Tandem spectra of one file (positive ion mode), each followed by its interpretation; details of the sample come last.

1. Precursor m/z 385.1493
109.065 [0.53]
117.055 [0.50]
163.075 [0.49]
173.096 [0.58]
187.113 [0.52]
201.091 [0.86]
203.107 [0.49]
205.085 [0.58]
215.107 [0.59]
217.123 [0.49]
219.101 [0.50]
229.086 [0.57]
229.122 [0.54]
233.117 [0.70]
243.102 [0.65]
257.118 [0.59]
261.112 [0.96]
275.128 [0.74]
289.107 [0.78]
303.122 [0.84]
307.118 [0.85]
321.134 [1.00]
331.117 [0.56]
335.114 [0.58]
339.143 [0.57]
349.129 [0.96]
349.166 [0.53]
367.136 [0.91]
Tentative composition C18H25O9+. tR 5.1 min.
Peak formulas, by exact mass: 349.129 C18H21O7+ (2 H2O lost); 335.114 C17H19O7+ (CH6O2 lost); 331.117 C18H19O6+ (3 H2O lost); 321.134 C17H21O6+ (CH2O2 + H2O lost); 307.118 C16H19O6+ (C2H6O3 lost); 303.122 C17H19O5+ (CH6O4 lost); 289.107 C16H17O5+ (C2H8O4 lost); 275.128 C16H19O4+; 261.112 C15H17O4+; 257.118 C16H17O3+; 243.102 C15H15O3+; 233.117 C14H17O3+; 229.122 C15H17O2+; 217.123 C14H17O2+; 215.107 C14H15O2+; 205.085 C12H13O3+; 203.107 C13H15O2+; 201.091 C13H13O2+; 187.113 C13H15O+; 173.096 C12H13O+; 163.075 C10H11O2+; 117.055 C5H9O3+; 109.065 C7H9O+

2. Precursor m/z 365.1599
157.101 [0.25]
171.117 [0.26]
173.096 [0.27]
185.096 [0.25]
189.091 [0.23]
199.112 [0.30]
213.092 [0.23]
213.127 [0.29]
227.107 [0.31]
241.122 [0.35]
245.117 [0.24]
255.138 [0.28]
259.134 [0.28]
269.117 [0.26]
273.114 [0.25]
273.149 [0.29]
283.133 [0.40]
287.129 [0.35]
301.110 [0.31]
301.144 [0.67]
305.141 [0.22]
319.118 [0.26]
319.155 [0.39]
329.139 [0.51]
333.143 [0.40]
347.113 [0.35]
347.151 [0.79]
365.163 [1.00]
Not annotated. tR 5.1 min.

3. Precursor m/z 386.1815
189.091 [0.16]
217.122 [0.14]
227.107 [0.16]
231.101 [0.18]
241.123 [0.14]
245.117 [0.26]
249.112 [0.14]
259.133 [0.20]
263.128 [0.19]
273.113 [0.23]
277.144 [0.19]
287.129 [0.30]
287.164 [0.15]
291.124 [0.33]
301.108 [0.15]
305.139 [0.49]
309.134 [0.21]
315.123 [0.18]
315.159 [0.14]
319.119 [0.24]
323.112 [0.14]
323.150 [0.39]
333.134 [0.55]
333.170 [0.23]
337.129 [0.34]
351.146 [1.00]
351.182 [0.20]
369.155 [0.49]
C18H28NO8+; most likely C18H24O8 as [M+NH4]+. No structure assigned. tR 5.5 min.
Peak formulas, by exact mass: 369.155 C18H25O8+ (NH3 lost); 351.146 C18H23O7+ (H2O + NH3 lost); 337.129 C17H21O7+ (CH7NO lost); 333.134 C18H21O6+ (2 H2O + NH3 lost); 323.150 C17H23O6+ (CH5NO2 lost); 323.112 C16H19O7+ (C2H9NO lost); 319.119 C17H19O6+ (CH9NO2 lost); 315.123 C18H19O5+ (H9NO3 lost); 309.134 C16H21O6+ (C2H7NO2 lost); 305.139 C17H21O5+ (CH7NO3 lost); 301.108 C17H17O5+ (CH11NO3 lost); 291.124 C16H19O5+ (C2H9NO3 lost); 287.129 C17H19O4+ (CH9NO4 lost); 277.144 C16H21O4+; 273.113 C16H17O4+; 263.128 C15H19O4+; 259.133 C16H19O3+; 249.112 C14H17O4+; 245.117 C15H17O3+; 241.123 C16H17O2+; 227.107 C15H15O2+; 217.122 C14H17O2+; 189.091 C12H13O2+

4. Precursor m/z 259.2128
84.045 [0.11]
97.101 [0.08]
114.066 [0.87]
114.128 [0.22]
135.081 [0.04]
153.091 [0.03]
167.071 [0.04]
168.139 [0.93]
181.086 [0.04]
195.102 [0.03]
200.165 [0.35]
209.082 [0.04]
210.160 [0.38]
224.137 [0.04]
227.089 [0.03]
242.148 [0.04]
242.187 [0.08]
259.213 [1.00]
C12H27N4O2+; most likely C12H26N4O2 as [M+H]+. No structure assigned. Class: Carboxylic acids and derivatives. tR 5.2 min.
Peak formulas, by exact mass: 259.213 C12H27N4O2+ precursor; 242.187 C12H24N3O2+ (NH3 lost); 210.160 C11H20N3O+ (CH7NO lost); 200.165 C11H22NO2+ (CH5N3 lost); 168.139 C10H18NO+ (C2H9N3O lost); 135.081 C9H11O+; 114.128 C7H16N+; 114.066 C4H8N3O+; 97.101 C7H13+; 84.045 C4H6NO+

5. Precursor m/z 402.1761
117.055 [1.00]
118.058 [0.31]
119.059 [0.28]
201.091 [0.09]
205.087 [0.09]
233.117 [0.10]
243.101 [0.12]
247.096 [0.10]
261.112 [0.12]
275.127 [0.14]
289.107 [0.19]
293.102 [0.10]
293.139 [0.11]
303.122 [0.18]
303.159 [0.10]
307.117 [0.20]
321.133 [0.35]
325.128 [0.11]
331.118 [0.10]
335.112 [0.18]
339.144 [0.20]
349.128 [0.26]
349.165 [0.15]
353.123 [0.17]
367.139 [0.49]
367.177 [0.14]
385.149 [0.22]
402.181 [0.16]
C18H28NO9+; most likely C18H24O9 as [M+NH4]+. No structure assigned. tR 5.0 min.
Peak formulas, by exact mass: 385.149 C18H25O9+ (NH3 lost); 367.139 C18H23O8+ (H2O + NH3 lost); 353.123 C17H21O8+ (CH7NO lost); 349.128 C18H21O7+ (2 H2O + NH3 lost); 339.144 C17H23O7+ (CH5NO2 lost); 335.112 C17H19O7+ (CH9NO2 lost); 331.118 C18H19O6+ (H9NO3 lost); 325.128 C16H21O7+ (C2H7NO2 lost); 321.133 C17H21O6+ (CH7NO3 lost); 307.117 C16H19O6+ (C2H9NO3 lost); 303.122 C17H19O5+ (CH9NO4 lost); 293.139 C16H21O5+; 293.102 C15H17O6+; 289.107 C16H17O5+; 275.127 C16H19O4+; 261.112 C15H17O4+; 243.101 C15H15O3+; 233.117 C14H17O3+; 205.087 C12H13O3+; 201.091 C13H13O2+; 117.055 C5H9O3+

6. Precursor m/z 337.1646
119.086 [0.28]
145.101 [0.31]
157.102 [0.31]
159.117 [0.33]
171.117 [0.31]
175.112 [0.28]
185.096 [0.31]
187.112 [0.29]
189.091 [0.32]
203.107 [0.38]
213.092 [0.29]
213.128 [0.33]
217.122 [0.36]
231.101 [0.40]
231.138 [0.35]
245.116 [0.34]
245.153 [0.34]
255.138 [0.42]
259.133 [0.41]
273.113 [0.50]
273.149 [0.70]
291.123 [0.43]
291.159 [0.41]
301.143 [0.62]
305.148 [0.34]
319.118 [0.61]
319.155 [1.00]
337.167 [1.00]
Unknown. tR 5.5 min.

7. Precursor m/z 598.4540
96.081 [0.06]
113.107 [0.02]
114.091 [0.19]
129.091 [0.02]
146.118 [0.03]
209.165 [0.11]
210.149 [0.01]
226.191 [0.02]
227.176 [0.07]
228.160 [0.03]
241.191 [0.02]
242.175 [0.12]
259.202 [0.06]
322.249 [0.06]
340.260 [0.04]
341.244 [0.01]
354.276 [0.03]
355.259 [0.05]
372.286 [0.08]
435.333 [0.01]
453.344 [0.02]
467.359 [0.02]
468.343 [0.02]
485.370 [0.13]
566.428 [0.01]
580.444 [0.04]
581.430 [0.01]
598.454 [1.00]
C31H60N5O6+; most likely C31H59N5O6 as [M+H]+. No structure assigned. tR 5.1 min.
Chance of each structure for C31H59N5O6 [M+H]+: COC(=O)CCCCCNC(=O)CCCCCNC(=O)CCCCCNC(=O)CCCCCNC(=O)CCCCCN (in silico), p=0.18; other, p=0.82
Peak formulas, by exact mass: 598.454 C31H60N5O6+ precursor; 581.430 C31H57N4O6+ (NH3 lost); 580.444 C31H58N5O5+ (H2O lost); 566.428 C30H56N5O5+ (CH4O lost); 485.370 C25H49N4O5+; 468.343 C25H46N3O5+; 467.359 C25H47N4O4+; 453.344 C24H45N4O4+; 435.333 C24H43N4O3+; 372.286 C19H38N3O4+; 355.259 C19H35N2O4+; 354.276 C19H36N3O3+; 341.244 C18H33N2O4+; 340.260 C18H34N3O3+; 322.249 C18H32N3O2+; 259.202 C13H27N2O3+; 242.175 C13H24NO3+; 241.191 C13H25N2O2+; 228.160 C12H22NO3+; 227.176 C12H23N2O2+; 226.191 C12H24N3O+; 210.149 C12H20NO2+; 209.165 C12H21N2O+; 146.118 C7H16NO2+; 129.091 C7H13O2+; 114.091 C6H12NO+; 113.107 C6H13N2+; 96.081 C6H10N+

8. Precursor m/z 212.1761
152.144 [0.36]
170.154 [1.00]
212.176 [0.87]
C11H22N3O+; most likely C11H21N3O as [M+H]+. No structure assigned. tR 5.5 min.
Peak formulas, by exact mass: 212.176 C11H22N3O+ precursor; 170.154 C10H20NO+ (CH2N2 lost); 152.144 C10H18N+ (CH4N2O lost)

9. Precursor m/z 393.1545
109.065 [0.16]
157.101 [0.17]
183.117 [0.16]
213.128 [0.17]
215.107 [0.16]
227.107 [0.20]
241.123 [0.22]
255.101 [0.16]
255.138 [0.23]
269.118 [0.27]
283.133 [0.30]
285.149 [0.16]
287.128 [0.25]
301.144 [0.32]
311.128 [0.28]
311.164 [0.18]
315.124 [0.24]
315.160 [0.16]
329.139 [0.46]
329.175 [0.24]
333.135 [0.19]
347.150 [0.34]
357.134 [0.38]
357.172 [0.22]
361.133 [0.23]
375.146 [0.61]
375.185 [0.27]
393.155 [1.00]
Ion formula C20H25O8+; adduct and structure open. tR 5.4 min.
Peak formulas, by exact mass: 393.155 C20H25O8+ precursor; 375.146 C20H23O7+ (H2O lost); 357.134 C20H21O6+ (2 H2O lost); 347.150 C19H23O6+ (CH2O2 lost); 329.139 C19H21O5+ (CH2O2 + H2O lost); 315.160 C19H23O4+ (CH2O4 lost); 315.124 C18H19O5+ (C2H6O3 lost); 311.128 C19H19O4+ (CH6O4 lost); 301.144 C18H21O4+ (C2H4O4 lost); 287.128 C17H19O4+; 285.149 C18H21O3+; 283.133 C18H19O3+; 269.118 C17H17O3+; 255.138 C17H19O2+; 255.101 C16H15O3+; 241.123 C16H17O2+; 227.107 C15H15O2+; 215.107 C14H15O2+; 213.128 C15H17O+; 183.117 C14H15+; 157.101 C12H13+; 109.065 C7H9O+

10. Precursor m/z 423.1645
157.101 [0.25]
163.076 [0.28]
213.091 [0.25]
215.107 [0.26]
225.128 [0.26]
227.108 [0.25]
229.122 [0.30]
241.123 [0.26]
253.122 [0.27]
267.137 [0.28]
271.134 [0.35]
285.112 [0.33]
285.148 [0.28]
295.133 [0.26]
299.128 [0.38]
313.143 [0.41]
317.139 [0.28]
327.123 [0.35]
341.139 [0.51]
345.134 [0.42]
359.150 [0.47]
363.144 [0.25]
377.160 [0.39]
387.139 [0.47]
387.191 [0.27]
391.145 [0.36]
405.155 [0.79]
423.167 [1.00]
C21H27O9+; most likely C21H26O9 as [M+H]+. No structure assigned. Class: Prenol lipids. tR 5.3 min.
Peak formulas, by exact mass: 423.167 C21H27O9+ precursor; 405.155 C21H25O8+ (H2O lost); 377.160 C20H25O7+ (CH2O2 lost); 363.144 C19H23O7+ (C2H4O2 lost); 359.150 C20H23O6+ (CH2O2 + H2O lost); 345.134 C19H21O6+ (C2H6O3 lost); 341.139 C20H21O5+ (CH6O4 lost); 327.123 C19H19O5+ (C2H8O4 lost); 317.139 C18H21O5+; 313.143 C19H21O4+; 299.128 C18H19O4+; 295.133 C19H19O3+; 285.148 C18H21O3+; 285.112 C17H17O4+; 271.134 C17H19O3+; 253.122 C17H17O2+; 241.123 C16H17O2+; 229.122 C15H17O2+; 225.128 C16H17O+; 215.107 C14H15O2+; 213.091 C14H13O2+; 163.076 C10H11O2+; 157.101 C12H13+

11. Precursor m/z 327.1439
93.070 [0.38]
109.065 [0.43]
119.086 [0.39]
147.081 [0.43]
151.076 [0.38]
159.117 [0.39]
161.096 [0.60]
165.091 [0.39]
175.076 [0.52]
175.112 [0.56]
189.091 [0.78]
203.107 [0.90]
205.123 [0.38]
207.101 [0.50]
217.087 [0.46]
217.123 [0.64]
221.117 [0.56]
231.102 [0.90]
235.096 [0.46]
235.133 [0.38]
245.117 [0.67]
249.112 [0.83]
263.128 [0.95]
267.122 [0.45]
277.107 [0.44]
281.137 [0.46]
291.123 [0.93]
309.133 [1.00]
Unknown. tR 5.2 min.

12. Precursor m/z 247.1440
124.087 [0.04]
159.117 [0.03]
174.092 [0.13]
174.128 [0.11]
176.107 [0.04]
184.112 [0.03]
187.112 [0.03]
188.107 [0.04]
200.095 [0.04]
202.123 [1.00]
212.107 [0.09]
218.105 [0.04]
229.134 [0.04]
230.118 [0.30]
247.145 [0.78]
Ion formula C14H19N2O2+; adduct and structure open. tR 5.1 min.
Peak formulas, by exact mass: 247.145 C14H19N2O2+ precursor; 230.118 C14H16NO2+ (NH3 lost); 212.107 C14H14NO+ (H2O + NH3 lost); 202.123 C13H16NO+ (CH3NO lost); 176.107 C11H14NO+ (C3H5NO lost); 174.128 C12H16N+ (C2H3NO2 lost); 174.092 C11H12NO+ (C3H7NO lost)

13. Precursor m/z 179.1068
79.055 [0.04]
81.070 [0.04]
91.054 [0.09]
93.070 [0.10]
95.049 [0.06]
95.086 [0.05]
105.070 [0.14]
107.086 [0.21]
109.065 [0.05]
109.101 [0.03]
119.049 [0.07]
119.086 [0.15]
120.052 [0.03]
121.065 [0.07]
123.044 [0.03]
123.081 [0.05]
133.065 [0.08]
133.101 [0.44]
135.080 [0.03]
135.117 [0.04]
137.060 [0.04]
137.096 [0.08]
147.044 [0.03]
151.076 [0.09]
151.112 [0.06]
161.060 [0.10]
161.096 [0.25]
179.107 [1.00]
Ion formula C11H15O2+; adduct and structure open. tR 5.0 min.
Peak formulas, by exact mass: 179.107 C11H15O2+ precursor; 161.096 C11H13O+ (H2O lost); 151.112 C10H15O+ (CO lost); 151.076 C9H11O2+ (C2H4 lost); 137.096 C9H13O+ (C2H2O lost); 137.060 C8H9O2+ (C3H6 lost); 135.117 C10H15+ (CO2 lost); 135.080 C9H11O+ (C2H4O lost); 133.101 C10H13+ (CH2O2 lost); 133.065 C9H9O+ (C2H6O lost); 123.081 C8H11O+ (C3H4O lost); 123.044 C7H7O2+ (C4H8 lost); 121.065 C8H9O+ (C3H6O lost); 119.086 C9H11+ (C2H4O2 lost); 119.049 C8H7O+ (C3H8O lost); 109.101 C8H13+ (C3H2O2 lost); 109.065 C7H9O+ (C4H6O lost); 107.086 C8H11+ (C3H4O2 lost); 105.070 C8H9+ (C3H6O2 lost); 95.086 C7H11+ (C4H4O2 lost); 95.049 C6H7O+ (C5H8O lost); 93.070 C7H9+ (C4H6O2 lost); 91.054 C7H7+ (C4H8O2 lost); 81.070 C6H9+ (C5H6O2 lost); 79.055 C6H7+

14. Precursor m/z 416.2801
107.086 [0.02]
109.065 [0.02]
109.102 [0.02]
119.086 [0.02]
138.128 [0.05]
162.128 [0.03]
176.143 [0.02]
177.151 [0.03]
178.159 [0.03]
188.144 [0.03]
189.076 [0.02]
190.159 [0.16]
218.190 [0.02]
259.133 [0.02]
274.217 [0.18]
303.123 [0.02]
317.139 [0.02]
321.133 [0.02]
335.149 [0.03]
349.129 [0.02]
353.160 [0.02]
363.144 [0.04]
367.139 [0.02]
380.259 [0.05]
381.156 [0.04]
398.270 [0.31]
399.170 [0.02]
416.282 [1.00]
C25H38NO4+; most likely C25H37NO4 as [M+H]+. No structure assigned. tR 5.5 min.
Chance of each structure for C25H37NO4 [M+H]+: Phomacin C, CC1=CC2C=C(C)C(C)C3C(CC(C)C)NC(=O)C23C(=O)C=CC(O)CC(CO)C1, p=0.09; Cytochrysin B, CC1=CC2C=C(C)C(C)C3C(CC(C)C)NC(=O)C23OC(=O)C=CC(O)CC(C)C1, p=0.04; other, p=0.87
Peak formulas, by exact mass: 416.282 C25H38NO4+ precursor; 398.270 C25H36NO3+ (H2O lost); 380.259 C25H34NO2+ (2 H2O lost); 274.217 C18H28NO+; 259.133 C16H19O3+; 218.190 C15H24N+; 190.159 C13H20N+; 188.144 C13H18N+; 178.159 C12H20N+; 177.151 C12H19N+•; 176.143 C12H18N+; 162.128 C11H16N+; 138.128 C9H16N+; 119.086 C9H11+; 109.102 C8H13+; 109.065 C7H9O+; 107.086 C8H11+

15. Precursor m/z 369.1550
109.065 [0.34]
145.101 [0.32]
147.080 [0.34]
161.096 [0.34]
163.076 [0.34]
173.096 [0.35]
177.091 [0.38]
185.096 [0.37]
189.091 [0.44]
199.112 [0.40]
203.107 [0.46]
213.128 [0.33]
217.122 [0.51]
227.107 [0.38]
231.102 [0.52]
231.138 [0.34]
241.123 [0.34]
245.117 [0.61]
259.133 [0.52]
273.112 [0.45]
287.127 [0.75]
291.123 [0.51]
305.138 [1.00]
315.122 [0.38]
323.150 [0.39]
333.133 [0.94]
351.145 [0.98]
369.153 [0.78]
C18H25O8+; most likely C18H24O8 as [M+H]+. No structure assigned. tR 5.3 min.
Peak formulas, by exact mass: 369.153 C18H25O8+ precursor; 351.145 C18H23O7+ (H2O lost); 333.133 C18H21O6+ (2 H2O lost); 323.150 C17H23O6+ (CH2O2 lost); 315.122 C18H19O5+ (3 H2O lost); 305.138 C17H21O5+ (CH2O2 + H2O lost); 291.123 C16H19O5+ (C2H6O3 lost); 287.127 C17H19O4+ (CH6O4 lost); 273.112 C16H17O4+ (C2H8O4 lost); 259.133 C16H19O3+; 245.117 C15H17O3+; 241.123 C16H17O2+; 231.138 C15H19O2+; 231.102 C14H15O3+; 227.107 C15H15O2+; 217.122 C14H17O2+; 213.128 C15H17O+; 203.107 C13H15O2+; 199.112 C14H15O+; 189.091 C12H13O2+; 185.096 C13H13O+; 177.091 C11H13O2+; 173.096 C12H13O+; 163.076 C10H11O2+; 161.096 C11H13O+; 147.080 C10H11O+; 145.101 C11H13+; 109.065 C7H9O+

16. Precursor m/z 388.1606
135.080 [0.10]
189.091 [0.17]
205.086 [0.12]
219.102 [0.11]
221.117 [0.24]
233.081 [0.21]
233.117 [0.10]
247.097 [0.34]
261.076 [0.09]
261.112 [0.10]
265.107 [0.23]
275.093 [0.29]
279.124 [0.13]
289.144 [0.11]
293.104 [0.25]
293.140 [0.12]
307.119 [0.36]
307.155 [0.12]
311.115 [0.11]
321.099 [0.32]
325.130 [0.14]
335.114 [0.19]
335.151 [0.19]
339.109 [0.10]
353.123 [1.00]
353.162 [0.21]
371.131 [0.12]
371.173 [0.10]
C17H26NO9+; most likely C17H22O9 as [M+NH4]+. No structure assigned. Class: Prenol lipids. tR 5.2 min.
Peak formulas, by exact mass: 353.123 C17H21O8+ (H2O + NH3 lost); 335.114 C17H19O7+ (2 H2O + NH3 lost); 325.130 C16H21O7+ (CH5NO2 lost); 307.119 C16H19O6+ (CH7NO3 lost); 265.107 C14H17O5+; 261.112 C15H17O4+; 261.076 C14H13O5+; 247.097 C14H15O4+; 233.117 C14H17O3+; 221.117 C13H17O3+; 219.102 C13H15O3+; 205.086 C12H13O3+; 189.091 C12H13O2+; 135.080 C9H11O+

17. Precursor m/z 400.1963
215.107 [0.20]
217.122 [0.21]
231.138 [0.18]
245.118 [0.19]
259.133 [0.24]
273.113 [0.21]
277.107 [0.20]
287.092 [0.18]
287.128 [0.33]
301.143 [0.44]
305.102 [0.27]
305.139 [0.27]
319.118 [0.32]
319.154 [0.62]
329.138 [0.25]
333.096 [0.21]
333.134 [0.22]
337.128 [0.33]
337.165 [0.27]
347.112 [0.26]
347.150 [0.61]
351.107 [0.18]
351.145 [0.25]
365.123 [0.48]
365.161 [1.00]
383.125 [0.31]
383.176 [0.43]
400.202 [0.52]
C19H30NO8+; most likely C19H26O8 as [M+NH4]+. No structure assigned. tR 5.3 min.
Peak formulas, by exact mass: 365.161 C19H25O7+ (H2O + NH3 lost); 351.145 C18H23O7+ (CH7NO lost); 347.150 C19H23O6+ (2 H2O + NH3 lost); 337.165 C18H25O6+ (CH5NO2 lost); 337.128 C17H21O7+ (C2H9NO lost); 333.134 C18H21O6+ (CH9NO2 lost); 329.138 C19H21O5+ (H9NO3 lost); 319.154 C18H23O5+ (CH7NO3 lost); 319.118 C17H19O6+ (C2H11NO2 lost); 305.139 C17H21O5+ (C2H9NO3 lost); 305.102 C16H17O6+ (C3H13NO2 lost); 301.143 C18H21O4+ (CH9NO4 lost); 287.128 C17H19O4+; 287.092 C16H15O5+; 273.113 C16H17O4+; 259.133 C16H19O3+; 231.138 C15H19O2+; 217.122 C14H17O2+; 215.107 C14H15O2+

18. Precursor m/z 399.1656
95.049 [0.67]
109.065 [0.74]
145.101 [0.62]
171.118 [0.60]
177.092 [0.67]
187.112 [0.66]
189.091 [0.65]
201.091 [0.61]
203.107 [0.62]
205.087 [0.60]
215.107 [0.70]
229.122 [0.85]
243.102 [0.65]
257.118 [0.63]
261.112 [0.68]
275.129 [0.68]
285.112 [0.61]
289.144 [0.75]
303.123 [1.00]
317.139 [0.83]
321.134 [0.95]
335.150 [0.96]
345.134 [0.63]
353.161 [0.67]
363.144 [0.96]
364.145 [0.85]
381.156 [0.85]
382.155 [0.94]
C19H27O9+; most likely C19H26O9 as [M+H]+. No structure assigned. tR 5.5 min.
Peak formulas, by exact mass: 381.156 C19H25O8+ (H2O lost); 363.144 C19H23O7+ (2 H2O lost); 345.134 C19H21O6+ (3 H2O lost); 335.150 C18H23O6+ (CH2O2 + H2O lost); 321.134 C17H21O6+ (C2H6O3 lost); 317.139 C18H21O5+ (CH6O4 lost); 303.123 C17H19O5+ (C2H8O4 lost); 289.144 C17H21O4+; 285.112 C17H17O4+; 275.129 C16H19O4+; 261.112 C15H17O4+; 257.118 C16H17O3+; 229.122 C15H17O2+; 215.107 C14H15O2+; 205.087 C12H13O3+; 203.107 C13H15O2+; 201.091 C13H13O2+; 189.091 C12H13O2+; 187.112 C13H15O+; 177.092 C11H13O2+; 171.118 C13H15+; 145.101 C11H13+; 109.065 C7H9O+; 95.049 C6H7O+

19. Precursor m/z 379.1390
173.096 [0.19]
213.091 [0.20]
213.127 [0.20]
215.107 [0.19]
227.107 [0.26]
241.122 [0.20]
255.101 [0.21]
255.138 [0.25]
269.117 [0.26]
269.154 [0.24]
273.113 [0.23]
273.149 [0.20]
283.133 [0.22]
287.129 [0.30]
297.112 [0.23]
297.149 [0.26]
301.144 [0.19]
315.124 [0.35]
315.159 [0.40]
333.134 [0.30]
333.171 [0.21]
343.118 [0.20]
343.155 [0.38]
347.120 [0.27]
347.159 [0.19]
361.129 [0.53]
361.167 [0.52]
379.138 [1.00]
Ion formula C19H23O8+; adduct and structure open. tR 5.4 min.
Peak formulas, by exact mass: 379.138 C19H23O8+ precursor; 361.129 C19H21O7+ (H2O lost); 343.118 C19H19O6+ (2 H2O lost); 333.134 C18H21O6+ (CH2O2 lost); 315.124 C18H19O5+ (CH2O2 + H2O lost); 301.144 C18H21O4+ (CH2O4 lost); 297.112 C18H17O4+ (CH6O4 lost); 287.129 C17H19O4+ (C2H4O4 lost); 283.133 C18H19O3+ (CH4O5 lost); 273.149 C17H21O3+; 273.113 C16H17O4+; 269.117 C17H17O3+; 255.138 C17H19O2+; 255.101 C16H15O3+; 241.122 C16H17O2+; 227.107 C15H15O2+; 215.107 C14H15O2+; 213.127 C15H17O+; 213.091 C14H13O2+; 173.096 C12H13O+

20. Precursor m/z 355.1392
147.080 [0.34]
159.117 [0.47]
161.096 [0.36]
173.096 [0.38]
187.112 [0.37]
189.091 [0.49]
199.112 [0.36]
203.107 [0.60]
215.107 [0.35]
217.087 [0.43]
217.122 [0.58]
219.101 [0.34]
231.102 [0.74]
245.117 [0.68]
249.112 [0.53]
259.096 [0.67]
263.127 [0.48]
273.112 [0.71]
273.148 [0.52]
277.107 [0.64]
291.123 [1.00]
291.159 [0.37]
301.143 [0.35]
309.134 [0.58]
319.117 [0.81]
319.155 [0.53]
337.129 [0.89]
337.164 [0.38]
No confident match or formula. tR 5.1 min.

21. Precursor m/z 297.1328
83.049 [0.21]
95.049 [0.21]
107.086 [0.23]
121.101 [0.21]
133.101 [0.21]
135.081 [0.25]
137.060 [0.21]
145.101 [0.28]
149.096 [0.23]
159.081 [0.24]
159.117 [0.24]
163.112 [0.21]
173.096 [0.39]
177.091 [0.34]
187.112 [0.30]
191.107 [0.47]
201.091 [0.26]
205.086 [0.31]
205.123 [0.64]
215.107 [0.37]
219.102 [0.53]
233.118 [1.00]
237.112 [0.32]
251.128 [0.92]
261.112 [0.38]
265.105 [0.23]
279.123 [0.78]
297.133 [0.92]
Level 3: related to the [M+H]+ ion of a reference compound, CC1C(=O)OC2C3=C(CO)C(=O)C=CC3(C)CCC12, with +H2O2 (+34.0055 Da). Ion C15H21O6+, neutral C15H20O6. Treat the relationship as a lead only. tR 5.4 min.
Peak formulas, by exact mass: 297.133 C15H21O6+ precursor; 279.123 C15H19O5+ (H2O lost); 261.112 C15H17O4+ (2 H2O lost); 251.128 C14H19O4+ (CH2O2 lost); 237.112 C13H17O4+ (C2H4O2 lost); 233.118 C14H17O3+ (CH2O2 + H2O lost); 219.102 C13H15O3+ (C2H6O3 lost); 215.107 C14H15O2+ (CH6O4 lost); 205.123 C13H17O2+ (C2H4O4 lost); 205.086 C12H13O3+ (C3H8O3 lost); 191.107 C12H15O2+; 177.091 C11H13O2+; 173.096 C12H13O+; 159.081 C11H11O+; 145.101 C11H13+; 135.081 C9H11O+; 133.101 C10H13+; 107.086 C8H11+; 95.049 C6H7O+; 83.049 C5H7O+

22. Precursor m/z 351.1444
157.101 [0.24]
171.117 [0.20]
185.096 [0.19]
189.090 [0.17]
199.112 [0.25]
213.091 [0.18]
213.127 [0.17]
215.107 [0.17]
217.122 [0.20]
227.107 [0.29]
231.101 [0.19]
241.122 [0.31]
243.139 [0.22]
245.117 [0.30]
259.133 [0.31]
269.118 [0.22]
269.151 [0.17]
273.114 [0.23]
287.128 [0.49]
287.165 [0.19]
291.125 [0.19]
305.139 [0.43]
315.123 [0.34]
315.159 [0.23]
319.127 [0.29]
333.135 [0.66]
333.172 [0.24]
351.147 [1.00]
No confident match or formula. tR 5.0 min.

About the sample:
Source given for the study: environmental samples
Acquired on: Q-Exactive
Preparation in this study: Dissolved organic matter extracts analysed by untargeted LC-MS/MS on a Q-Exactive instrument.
Method: Q-Exactive LC-MS/MS
Material: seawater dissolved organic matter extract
Study: DOM Scripps Pier - 02162016
Repository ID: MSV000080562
